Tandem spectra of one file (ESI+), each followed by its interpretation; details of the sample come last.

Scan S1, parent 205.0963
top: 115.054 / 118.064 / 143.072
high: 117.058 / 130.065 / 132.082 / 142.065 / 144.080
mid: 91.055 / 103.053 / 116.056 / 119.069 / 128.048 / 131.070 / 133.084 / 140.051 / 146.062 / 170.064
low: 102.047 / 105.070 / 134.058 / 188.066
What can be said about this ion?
[M+H]+ of Tryptophan (C11H12N2O2); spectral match. NC(Cc1c[nH]c2ccccc12)C(=O)O. (Indoles and derivatives). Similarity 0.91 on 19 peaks. Elutes at 2.2 min.
Peak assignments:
  91.055 = C7H7+
  103.053 = C8H7+
  105.070 = C8H9+
  115.054 = C9H7+ loss of C2H6N2O2
  118.064 = C8H8N+ (piece *c1c[nH]c2ccccc12)
  128.048 = C9H6N+ loss of C2H7NO2
  130.065 = C9H8N+ indolylmethyl (quinolinium)
  142.065 = C10H8N+ loss of CH5NO2
  143.072 = C10H9N+•
  144.080 = C10H10N+ loss of CH3NO2

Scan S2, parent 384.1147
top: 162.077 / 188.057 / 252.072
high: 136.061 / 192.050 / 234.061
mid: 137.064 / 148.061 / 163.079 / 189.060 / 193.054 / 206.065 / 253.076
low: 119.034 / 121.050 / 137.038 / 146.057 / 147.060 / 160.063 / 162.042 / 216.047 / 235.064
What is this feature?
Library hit: S-N6-succinyladenosine; C14H17N5O8; [M+H]+; O=C(O)CC(Nc1ncnc2c1ncn2C1OC(CO)C(O)C1O)C(=O)O. Compound class: Purine nucleosides. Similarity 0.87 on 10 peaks. Elutes at 2.3 min.
Peak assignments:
  162.077 = C7H8N5+
  188.057 = C8H6N5O+
  206.065 = C7H12NO6+
  252.072 = C9H10N5O4+ (piece *n1cnc2c(NC(CC(=O)O)C(=O)O)ncnc21)

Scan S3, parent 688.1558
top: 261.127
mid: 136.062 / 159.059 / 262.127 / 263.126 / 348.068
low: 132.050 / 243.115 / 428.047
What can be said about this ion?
C21H35N7O13P2S, seen as [M+H]+; assigned to 3'-Dephosphocoenzyme A, CC(C)(COP(=O)(O)OP(=O)(O)OCC1OC(n2cnc3c(N)ncnc32)C(O)C1O)C(O)C(=O)NCCC(=O)NCCS. Likely class: Purine nucleotides. Elutes at 2.4 min.
Candidates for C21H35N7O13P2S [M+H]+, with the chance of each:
  3'-Dephosphocoenzyme A, CC(C)(COP(=O)(O)OP(=O)(O)OCC1OC(n2cnc3c(N)ncnc32)C(O)C1O)C(O)C(=O)NCCC(=O)NCCS: 96%
  not listed: 4%
Peak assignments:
  159.059 = C6H11N2OS+

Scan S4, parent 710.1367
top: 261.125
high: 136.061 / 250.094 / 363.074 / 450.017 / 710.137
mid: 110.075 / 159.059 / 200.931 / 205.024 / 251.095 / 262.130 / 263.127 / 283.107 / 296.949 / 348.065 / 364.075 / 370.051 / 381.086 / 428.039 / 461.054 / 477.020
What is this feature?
C21H35N7O13P2S, seen as [M+Na]+; assigned to 3'-Dephosphocoenzyme A, CC(C)(COP(=O)(O)OP(=O)(O)OCC1OC(n2cnc3c(N)ncnc32)C(O)C1O)C(O)C(=O)NCCC(=O)NCCS. Elutes at 2.5 min.
Candidates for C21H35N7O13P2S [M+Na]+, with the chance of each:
  3'-Dephosphocoenzyme A, CC(C)(COP(=O)(O)OP(=O)(O)OCC1OC(n2cnc3c(N)ncnc32)C(O)C1O)C(O)C(=O)NCCC(=O)NCCS: 100%
  not listed: 0%

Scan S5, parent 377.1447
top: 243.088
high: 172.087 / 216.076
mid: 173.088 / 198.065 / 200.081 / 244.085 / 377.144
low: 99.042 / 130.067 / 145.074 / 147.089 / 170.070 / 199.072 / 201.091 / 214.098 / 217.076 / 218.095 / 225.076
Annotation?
Formula C17H20N4O6, ion [M+H]+. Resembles Riboflavin (c1(C)cc2c(cc1C)nc1c(=O)[nH]c(=O)nc-1n2CC(O)C(O)C(O)CO) but not peak for peak; possibly an isomer. Belongs to Pteridines and derivatives. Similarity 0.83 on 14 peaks. Elutes at 3.2 min.
Peak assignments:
  172.087 = C10H10N3+
  198.065 = C11H8N3O+
  199.072 = C8H11N2O4+
  200.081 = C11H10N3O+
  216.076 = C11H10N3O2+
  217.076 = C15H9N2+
  243.088 = C12H11N4O2+
  377.144 = C17H21N4O6+ precursor

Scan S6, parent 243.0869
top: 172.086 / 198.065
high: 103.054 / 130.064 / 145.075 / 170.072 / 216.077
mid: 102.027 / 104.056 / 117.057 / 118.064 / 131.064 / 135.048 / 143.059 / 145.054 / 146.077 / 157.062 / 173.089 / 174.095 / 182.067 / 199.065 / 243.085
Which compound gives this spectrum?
[M+H]+ of lumichrome (C12H10N4O2); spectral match. c1(=O)[nH]c(=O)c2nc3cc(C)c(C)cc3nc2[nH]1 Isomers are not excluded. (Pteridines and derivatives). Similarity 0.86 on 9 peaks. Elutes at 3.8 min.
Peak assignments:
  103.054 = C8H7+
  118.064 = C8H8N+
  130.064 = C9H8N+
  145.075 = C9H9N2+ loss of C3H2N2O2
  157.062 = C9H7N3+•
  172.086 = C10H10N3+ loss of C2HNO2
  198.065 = C11H8N3O+ loss of CH3NO
  216.077 = C11H10N3O2+ loss of HCN
  243.085 = C12H11N4O2+ precursor

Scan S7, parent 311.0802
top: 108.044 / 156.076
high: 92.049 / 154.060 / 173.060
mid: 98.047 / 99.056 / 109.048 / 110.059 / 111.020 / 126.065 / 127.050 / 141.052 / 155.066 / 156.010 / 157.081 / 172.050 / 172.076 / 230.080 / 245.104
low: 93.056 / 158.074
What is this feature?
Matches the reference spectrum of Sulfadimethoxine. Formula C12H14N4O4S, ion [M+H]+, structure COc1cc(NS(=O)(=O)c2ccc(N)cc2)nc(OC)n1. Ambiguous: Sulfadoxine (COc1ncnc(NS(=O)(=O)c2ccc(N)cc2)c1OC) fits too. Belongs to Benzenoids / Benzene and substituted derivatives. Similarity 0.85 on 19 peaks. Elutes at 4.3 min.
Peak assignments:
  92.049 = C6H6N+
  99.056 = C4H7N2O+
  108.044 = C6H6NO+
  126.065 = C5H8N3O+
  127.050 = C5H7N2O2+
  141.052 = C5H7N3O2+•
  154.060 = C6H8N3O2+
  156.010 = C4H4N4OS+•
  156.076 = C6H10N3O2+
  172.050 = C9H6N3O+
  172.076 = C11H10NO+
  245.104 = C12H13N4O2+ loss of H2O2S

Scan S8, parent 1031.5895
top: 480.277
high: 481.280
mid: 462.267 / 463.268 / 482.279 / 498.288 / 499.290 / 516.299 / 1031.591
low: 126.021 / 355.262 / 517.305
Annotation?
Composition C52H91N2O14S2+; not identified further. Likely class: Steroids and steroid derivatives. Elutes at 4.3 min.

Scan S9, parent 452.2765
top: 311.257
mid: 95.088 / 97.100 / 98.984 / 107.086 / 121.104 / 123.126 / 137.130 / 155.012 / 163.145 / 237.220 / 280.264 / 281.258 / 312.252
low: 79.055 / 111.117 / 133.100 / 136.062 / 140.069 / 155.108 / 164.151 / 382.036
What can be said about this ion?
[M+H]+ of LPE 16:1, C21H42NO7P (rule-based lipid annotation). Elutes at 6.2 min.
Peak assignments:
  98.984 = H4O4P+
  107.086 = C8H11+
  133.100 = C10H13+
  237.220 = C16H29O+
  311.257 = C19H35O3+
  312.252 = C18H34NO3+

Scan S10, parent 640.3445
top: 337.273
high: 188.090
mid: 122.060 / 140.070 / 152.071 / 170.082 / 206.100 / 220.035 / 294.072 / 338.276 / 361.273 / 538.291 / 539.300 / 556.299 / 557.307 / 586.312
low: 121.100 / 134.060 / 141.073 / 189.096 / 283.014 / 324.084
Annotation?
Ion C29H55NO12P+, likely [M+H]+ of C29H54NO12P; structure open. Likely class: Glycerophospholipids. Elutes at 6.2 min.
Candidates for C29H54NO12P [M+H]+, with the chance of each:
  CCCCCC=CCC=CCCCCCCCC(=O)OCC(O)COP(=O)(O)OCCNCC1(O)OCC(O)C(O)C1O: 44%
  CCCCCC=CCC=CCCCCCCCC(=O)OC(CO)COP(=O)(O)OCCNCC1(O)OCC(O)C(O)C1O: 27%
  Hexosyl LPE 18:2, CCCCCC=CCC=CCCCCCCCC(=O)OC(CO)COP(=O)(O)OCCNC1OC(CO)C(O)C(O)C1O: 6%
  not listed: 23%
Peak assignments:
  122.060 = C7H8NO+
  140.070 = C7H10NO2+
  152.071 = C8H10NO2+
  170.082 = C8H12NO3+
  294.072 = C10H17NO7P+
  337.273 = C21H37O3+
  361.273 = C23H37O3+
  538.291 = C28H45NO7P+
  557.307 = C25H50O11P+ loss of C4H5NO
  586.312 = C29H49NO9P+ loss of 3 H2O

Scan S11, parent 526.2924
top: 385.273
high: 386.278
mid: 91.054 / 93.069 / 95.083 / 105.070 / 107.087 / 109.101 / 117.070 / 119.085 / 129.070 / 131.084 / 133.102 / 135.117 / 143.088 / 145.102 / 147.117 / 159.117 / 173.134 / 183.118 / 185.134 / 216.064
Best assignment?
Level 3: LPE 22:6 | C27H44NO7P | [M+H]+. Elutes at 6.3 min.
Peak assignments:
  91.054 = C7H7+
  93.069 = C7H9+
  105.070 = C8H9+
  109.101 = C8H13+
  117.070 = C9H9+
  119.085 = C9H11+
  129.070 = C10H9+
  135.117 = C10H15+
  145.102 = C11H13+
  147.117 = C11H15+
  159.117 = C12H15+
  216.064 = C12H10NO3+
  385.273 = C25H37O3+

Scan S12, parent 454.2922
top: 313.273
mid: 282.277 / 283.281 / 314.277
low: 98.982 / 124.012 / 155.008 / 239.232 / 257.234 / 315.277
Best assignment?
LPE 16:0, C21H44NO7P, [M+H]+; lysophosphatidylethanolamine by its class-specific fragments. Elutes at 6.6 min.
Peak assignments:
  282.277 = C18H36NO+
  313.273 = C19H37O3+

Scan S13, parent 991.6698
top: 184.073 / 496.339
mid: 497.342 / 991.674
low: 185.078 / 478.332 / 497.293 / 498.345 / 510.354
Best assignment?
Composition C48H101N2O14P2+; not identified further. Likely class: Glycerophospholipids. Elutes at 6.6 min.
Peak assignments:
  184.073 = C5H15NO4P+
  991.674 = C48H101N2O14P2+ precursor

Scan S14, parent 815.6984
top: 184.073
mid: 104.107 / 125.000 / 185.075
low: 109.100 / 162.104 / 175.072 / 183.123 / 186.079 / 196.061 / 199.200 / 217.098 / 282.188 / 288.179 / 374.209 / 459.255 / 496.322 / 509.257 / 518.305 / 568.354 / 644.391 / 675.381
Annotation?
[M+H]+ of SM 42:1;O2, C47H95N2O6P (rule-based lipid annotation). Elutes at 6.7 min.
Peak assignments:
  104.107 = C5H14NO+
  125.000 = C2H6O4P+
  184.073 = C5H15NO4P+

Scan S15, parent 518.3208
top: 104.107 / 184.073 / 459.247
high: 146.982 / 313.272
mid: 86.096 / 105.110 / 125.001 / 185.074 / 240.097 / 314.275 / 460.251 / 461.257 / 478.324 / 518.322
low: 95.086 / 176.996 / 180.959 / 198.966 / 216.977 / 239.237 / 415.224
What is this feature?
Level 3: C24H50NO7P | [M+Na]+ | LPC 16:0 or isomer. The spectrum gives chain length, not branching or attachment site. Belongs to lysophosphatidylcholine. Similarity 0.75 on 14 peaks. Elutes at 6.7 min.
Peak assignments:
  86.096 = C5H12N+
  95.086 = C7H11+
  104.107 = C5H14NO+
  146.982 = C2H5NaO4P+
  313.272 = C19H37O3+
  459.247 = C21H41NaO7P+ loss of C3H9N
  518.322 = C24H50NNaO7P+ precursor

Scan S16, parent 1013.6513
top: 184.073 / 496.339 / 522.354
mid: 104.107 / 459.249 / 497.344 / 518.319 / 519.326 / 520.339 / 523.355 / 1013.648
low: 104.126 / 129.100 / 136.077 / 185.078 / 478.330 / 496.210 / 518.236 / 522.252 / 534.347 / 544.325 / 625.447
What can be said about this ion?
Composition C48H100N2NaO14P2+; not identified further. Likely class: Glycerophospholipids. Elutes at 6.7 min.
Peak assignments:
  104.107 = C5H14NO+
  1013.648 = C48H100N2NaO14P2+ precursor

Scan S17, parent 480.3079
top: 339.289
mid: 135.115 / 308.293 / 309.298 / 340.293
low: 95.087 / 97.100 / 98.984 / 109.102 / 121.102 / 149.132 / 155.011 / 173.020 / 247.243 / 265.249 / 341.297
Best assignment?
Lipid: LPE 18:1 (C23H46NO7P, [M+H]+). The chain is known only by its carbons and double bonds. Elutes at 6.7 min.
Peak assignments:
  98.984 = H4O4P+
  173.020 = C3H10O6P+
  308.293 = C20H38NO+
  339.289 = C21H39O3+

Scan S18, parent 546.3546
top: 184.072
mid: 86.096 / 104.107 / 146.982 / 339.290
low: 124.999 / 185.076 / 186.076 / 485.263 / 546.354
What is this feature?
Ion C28H53NO7P+, likely [M+H]+ of C28H52NO7P; structure open. Likely class: Glycerophospholipids. Elutes at 6.7 min.
Peak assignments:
  86.096 = C5H12N+
  104.107 = C5H14NO+
  124.999 = C2H6O4P+
  184.072 = C5H15NO4P+
  339.290 = C21H39O3+
  546.354 = C28H53NO7P+ precursor

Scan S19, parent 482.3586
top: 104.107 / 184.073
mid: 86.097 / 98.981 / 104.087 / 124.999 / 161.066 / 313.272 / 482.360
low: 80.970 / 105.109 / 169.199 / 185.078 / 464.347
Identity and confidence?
Level 3: C24H52NO6P | [M+H]+ | LPC O-16:0 or isomer. Branching and the place of the chain on the backbone are not determined. Class: ether lysophosphatidylcholine. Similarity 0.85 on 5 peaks. Elutes at 6.9 min.
Peak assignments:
  86.097 = C5H12N+
  104.107 = C5H14NO+
  124.999 = C2H6O4P+
  184.073 = C5H15NO4P+
  482.360 = C24H53NO6P+ precursor

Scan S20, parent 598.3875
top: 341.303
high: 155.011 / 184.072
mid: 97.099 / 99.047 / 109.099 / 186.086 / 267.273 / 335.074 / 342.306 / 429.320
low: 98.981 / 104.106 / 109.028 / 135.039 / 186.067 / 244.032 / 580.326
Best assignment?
Level 3: LPC 24:5 | C32H56NO7P | [M+H]+. Double-bond position and branching are not determined. Elutes at 7.1 min.
Peak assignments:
  104.106 = C5H14NO+
  109.028 = C6H5O2+
  155.011 = C3H8O5P+
  184.072 = C5H15NO4P+
  341.303 = C21H41O3+

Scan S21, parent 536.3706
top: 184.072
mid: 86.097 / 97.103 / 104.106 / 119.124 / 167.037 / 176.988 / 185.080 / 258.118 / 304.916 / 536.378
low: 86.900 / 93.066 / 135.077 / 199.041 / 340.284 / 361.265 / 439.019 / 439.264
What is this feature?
LPC 19:1, C27H54NO7P, [M+H]+; lysophosphatidylcholine by its class-specific fragments. Double-bond position and branching are not determined. Elutes at 7.2 min.
Peak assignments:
  86.097 = C5H12N+
  104.106 = C5H14NO+
  184.072 = C9H12O4+•
  185.080 = C9H13O4+
  340.284 = C20H38NO3+

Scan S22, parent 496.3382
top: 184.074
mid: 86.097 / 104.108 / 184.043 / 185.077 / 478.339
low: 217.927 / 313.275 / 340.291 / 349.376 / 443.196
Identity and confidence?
Lipid: LPC 16:0 (C24H50NO7P, [M+H]+). Elutes at 7.2 min.

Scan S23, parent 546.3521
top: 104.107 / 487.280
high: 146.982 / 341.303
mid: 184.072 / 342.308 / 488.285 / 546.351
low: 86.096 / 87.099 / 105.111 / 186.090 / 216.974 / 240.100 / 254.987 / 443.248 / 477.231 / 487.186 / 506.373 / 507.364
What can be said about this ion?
LPC 18:0, C26H54NO7P, [M+Na]+ (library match). (lysophosphatidylcholine). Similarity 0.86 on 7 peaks. Elutes at 7.4 min.
Peak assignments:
  104.107 = C5H14NO+
  146.982 = C2H5NaO4P+
  341.303 = C21H41O3+
  487.280 = C23H45NaO7P+ loss of C3H9N
  546.351 = C26H54NNaO7P+ precursor

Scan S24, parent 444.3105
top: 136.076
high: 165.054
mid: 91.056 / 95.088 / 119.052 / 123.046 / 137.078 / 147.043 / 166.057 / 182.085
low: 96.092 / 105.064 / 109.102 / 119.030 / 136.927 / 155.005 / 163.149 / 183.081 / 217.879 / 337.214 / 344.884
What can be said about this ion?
Lipid FA 18:2 amide of tyrosine (C27H41NO4, [M+H]+), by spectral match. The chain is known only by its carbons and double bonds. (N-acyl amide). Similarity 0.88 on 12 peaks. Elutes at 7.5 min.
Peak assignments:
  136.076 = C8H10NO+
  147.043 = C9H7O2+
  165.054 = C9H9O3+
  183.081 = C13H11O+

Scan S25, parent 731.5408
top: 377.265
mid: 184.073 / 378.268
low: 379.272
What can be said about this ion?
Composition C42H76NaO8+; not identified further. Elutes at 7.7 min.
Peak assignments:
  184.073 = C9H12O4+•
  377.265 = C21H38NaO4+

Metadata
Organism or sample type: Mus musculus
Mass spectrometer: maXis
Material: liver
Treatment: antibiotics and bile acid gavage
Title: Antibiotic Mice Liver data
